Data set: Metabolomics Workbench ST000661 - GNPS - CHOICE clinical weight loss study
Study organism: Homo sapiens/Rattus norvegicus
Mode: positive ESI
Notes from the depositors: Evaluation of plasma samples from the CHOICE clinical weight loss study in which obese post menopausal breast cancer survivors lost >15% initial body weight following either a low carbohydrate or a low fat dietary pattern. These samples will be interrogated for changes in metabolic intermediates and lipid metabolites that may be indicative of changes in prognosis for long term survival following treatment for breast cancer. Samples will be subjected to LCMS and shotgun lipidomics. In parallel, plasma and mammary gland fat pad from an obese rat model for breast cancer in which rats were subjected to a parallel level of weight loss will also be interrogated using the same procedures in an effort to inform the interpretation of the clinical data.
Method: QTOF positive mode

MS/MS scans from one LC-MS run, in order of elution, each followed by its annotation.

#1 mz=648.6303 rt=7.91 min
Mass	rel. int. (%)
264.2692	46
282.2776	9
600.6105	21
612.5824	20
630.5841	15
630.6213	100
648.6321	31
Fragments are those of a ceramide. Mass fits Cer 18:1;O2/24:1, C42H81NO3, as [M+H]+.
Peaks: 648.6321 C42H82NO3+ (precursor); 630.6213 C42H80NO2+ (loss of H2O); 612.5824 C42H76O2+•; 600.6105 C41H78NO+ (loss of CH4O2); 264.2692 C18H34N+

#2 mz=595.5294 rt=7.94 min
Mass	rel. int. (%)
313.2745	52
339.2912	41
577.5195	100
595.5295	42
Ion formula probably C37H71O5+.
Peaks: 595.5295 C37H71O5+ (precursor); 577.5195 C37H69O4+ (loss of H2O); 339.2912 C21H39O3+; 313.2745 C19H37O3+

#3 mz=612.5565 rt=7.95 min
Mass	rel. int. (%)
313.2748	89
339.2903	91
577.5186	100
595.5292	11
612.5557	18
diacylglycerol; DG 16:0_18:1; C37H70O5; [M+NH4]+. Chain lengths come from the fragments; sn-positions and double-bond positions are open.
Peaks: 612.5557 C37H74NO5+ (precursor); 595.5292 C37H71O5+ (loss of NH3); 577.5186 C37H69O4+ (loss of H2O + NH3); 339.2903 C21H39O3+; 313.2748 C19H37O3+

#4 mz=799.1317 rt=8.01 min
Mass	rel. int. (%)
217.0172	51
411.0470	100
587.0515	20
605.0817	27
Unassigned.

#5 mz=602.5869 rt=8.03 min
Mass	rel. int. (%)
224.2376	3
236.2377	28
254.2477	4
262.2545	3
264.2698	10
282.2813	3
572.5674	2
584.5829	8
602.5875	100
The ion is C40H76NO2+. Class: Sphingolipids. Estimated probability 0.99.
Peaks: 602.5875 C40H76NO2+ (precursor); 282.2813 C18H36NO+; 264.2698 C18H34N+; 262.2545 C18H32N+; 254.2477 C16H32NO+; 236.2377 C16H30N+; 224.2376 C15H30N+

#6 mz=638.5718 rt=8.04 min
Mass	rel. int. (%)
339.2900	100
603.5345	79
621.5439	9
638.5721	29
Level 3: DG 18:1_18:1 | C39H72O5 | [M+NH4]+.
Peaks: 638.5721 C39H76NO5+ (precursor); 621.5439 C39H73O5+ (loss of NH3); 603.5345 C39H71O4+ (loss of H2O + NH3); 339.2900 C21H39O3+

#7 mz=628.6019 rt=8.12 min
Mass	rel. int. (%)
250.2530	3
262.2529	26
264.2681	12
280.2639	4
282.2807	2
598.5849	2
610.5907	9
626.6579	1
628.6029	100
The ion is C42H78NO2+. Estimated probability 0.99.
Peaks: 628.6029 C42H78NO2+ (precursor); 610.5907 C42H76NO+ (loss of H2O); 282.2807 C18H36NO+; 280.2639 C18H34NO+; 264.2681 C18H34N+; 262.2529 C18H32N+; 250.2530 C17H32N+

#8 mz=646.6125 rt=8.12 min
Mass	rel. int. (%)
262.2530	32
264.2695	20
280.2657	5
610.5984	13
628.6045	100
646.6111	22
The ion is C42H80NO3+. Class: Sphingolipids. Estimated probability 0.99.
Peaks: 646.6111 C42H80NO3+ (precursor); 628.6045 C42H78NO2+ (loss of H2O); 280.2657 C18H34NO+; 264.2695 C18H34N+; 262.2530 C18H32N+

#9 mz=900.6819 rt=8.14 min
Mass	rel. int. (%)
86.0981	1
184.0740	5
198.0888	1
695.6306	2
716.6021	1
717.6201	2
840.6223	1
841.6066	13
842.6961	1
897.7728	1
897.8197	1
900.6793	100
Lipid PC O-44:5 (C52H96NO7P, [M+Na]+); chains and positions are not fixed. Estimated probability 0.90.
Peaks: 900.6793 C52H96NNaO7P+ (precursor); 841.6066 C49H87NaO7P+ (loss of C3H9N); 840.6223 C49H88NNaO6P+ (loss of C3H8O)

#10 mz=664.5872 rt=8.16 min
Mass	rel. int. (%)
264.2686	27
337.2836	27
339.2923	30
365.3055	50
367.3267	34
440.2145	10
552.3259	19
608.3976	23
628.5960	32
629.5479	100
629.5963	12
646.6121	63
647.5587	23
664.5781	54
Level 4: C41H78NO5+.
Peaks: 647.5587 C41H75O5+ (loss of NH3); 629.5479 C41H73O4+ (loss of H2O + NH3); 365.3055 C23H41O3+; 339.2923 C24H37N+•; 264.2686 C18H34N+

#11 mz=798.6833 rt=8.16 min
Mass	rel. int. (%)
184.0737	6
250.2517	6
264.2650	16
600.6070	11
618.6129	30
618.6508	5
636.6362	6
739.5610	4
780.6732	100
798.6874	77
Ion C47H92NO8+, likely [M+H]+ of C47H91NO8; structure open. Class: Sphingolipids. Estimated probability 0.99.
Peaks: 798.6874 C47H92NO8+ (precursor); 780.6732 C47H90NO7+ (loss of H2O); 618.6129 C45H78+•; 600.6070 C41H78NO+

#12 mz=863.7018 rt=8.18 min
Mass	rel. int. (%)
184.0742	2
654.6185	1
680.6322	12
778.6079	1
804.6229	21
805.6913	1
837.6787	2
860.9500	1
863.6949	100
Ion C49H97N2NaO6P+, likely [M+Na]+ of C49H97N2O6P; structure open. Class: Sphingolipids. Estimated probability 0.94.
Peaks: 863.6949 C49H97N2NaO6P+ (precursor); 837.6787 C47H95N2NaO6P+ (loss of C2H2); 804.6229 C46H88NNaO6P+ (loss of C3H9N); 778.6079 C44H86NNaO6P+ (loss of C5H11N)

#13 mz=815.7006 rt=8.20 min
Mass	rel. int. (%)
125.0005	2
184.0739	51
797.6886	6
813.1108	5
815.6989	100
SM 42:1;O2, C47H95N2O6P, [M+H]+; sphingomyelin by its class-specific fragments. Sum composition; the individual chains are not resolved.
Peaks: 815.6989 C47H96N2O6P+ (precursor); 797.6886 C47H94N2O5P+ (loss of H2O); 184.0739 C5H15NO4P+; 125.0005 C2H6O4P+

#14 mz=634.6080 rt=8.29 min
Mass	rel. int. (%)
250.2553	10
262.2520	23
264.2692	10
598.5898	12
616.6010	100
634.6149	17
Ion C41H80NO3+, likely [M+H]+ of C41H79NO3; structure open. Estimated probability 0.99.
Peaks: 634.6149 C41H80NO3+ (precursor); 616.6010 C41H78NO2+ (loss of H2O); 598.5898 C41H76NO+ (loss of 2 H2O); 264.2692 C18H34N+; 262.2520 C18H32N+

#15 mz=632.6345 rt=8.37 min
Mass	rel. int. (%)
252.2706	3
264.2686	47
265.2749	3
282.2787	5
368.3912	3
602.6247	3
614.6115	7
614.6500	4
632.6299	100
Cer 18:1;O2/24:0, C42H83NO3, [M+H-H2O]+; ceramide by its class-specific fragments.
Peaks: 632.6299 C42H82NO2+ (precursor); 602.6247 C41H80NO+ (loss of CH2O); 368.3912 C24H50NO+; 282.2787 C18H36NO+; 264.2686 C18H34N+; 252.2706 C17H34N+

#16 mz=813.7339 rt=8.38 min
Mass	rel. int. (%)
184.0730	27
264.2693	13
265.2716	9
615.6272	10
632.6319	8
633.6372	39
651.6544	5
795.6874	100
No annotation.

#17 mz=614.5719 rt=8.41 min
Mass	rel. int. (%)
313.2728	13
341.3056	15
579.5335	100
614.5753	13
Ion formula probably C37H76NO5+.
Peaks: 614.5753 C37H76NO5+ (precursor); 579.5335 C37H71O4+ (loss of H2O + NH3); 341.3056 C21H41O3+; 313.2728 C19H37O3+

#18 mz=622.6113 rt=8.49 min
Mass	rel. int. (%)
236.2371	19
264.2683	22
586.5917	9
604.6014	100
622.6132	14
Ion C40H80NO3+, likely [M+H]+ of C40H79NO3; structure open. Estimated probability 0.98.
Peaks: 622.6132 C40H80NO3+ (precursor); 604.6014 C40H78NO2+ (loss of H2O); 586.5917 C40H76NO+ (loss of 2 H2O); 264.2683 C18H34N+; 236.2371 C16H30N+

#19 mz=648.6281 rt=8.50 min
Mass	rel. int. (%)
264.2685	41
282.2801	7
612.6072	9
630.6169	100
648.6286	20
Level 3: Cer 18:1;O2/24:1 | C42H81NO3 | [M+H]+.
Peaks: 648.6286 C42H82NO3+ (precursor); 630.6169 C42H80NO2+ (loss of H2O); 612.6072 C42H78NO+ (loss of 2 H2O); 282.2801 C18H36NO+; 264.2685 C18H34N+

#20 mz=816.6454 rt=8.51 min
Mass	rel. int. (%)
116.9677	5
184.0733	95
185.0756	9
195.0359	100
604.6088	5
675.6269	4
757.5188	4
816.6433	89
phosphatidylcholine; PC 38:1; C46H90NO8P; [M+H]+.
Peaks: 816.6433 C46H91NO8P+ (precursor); 675.6269 C44H83O4+; 184.0733 C5H15NO4P+
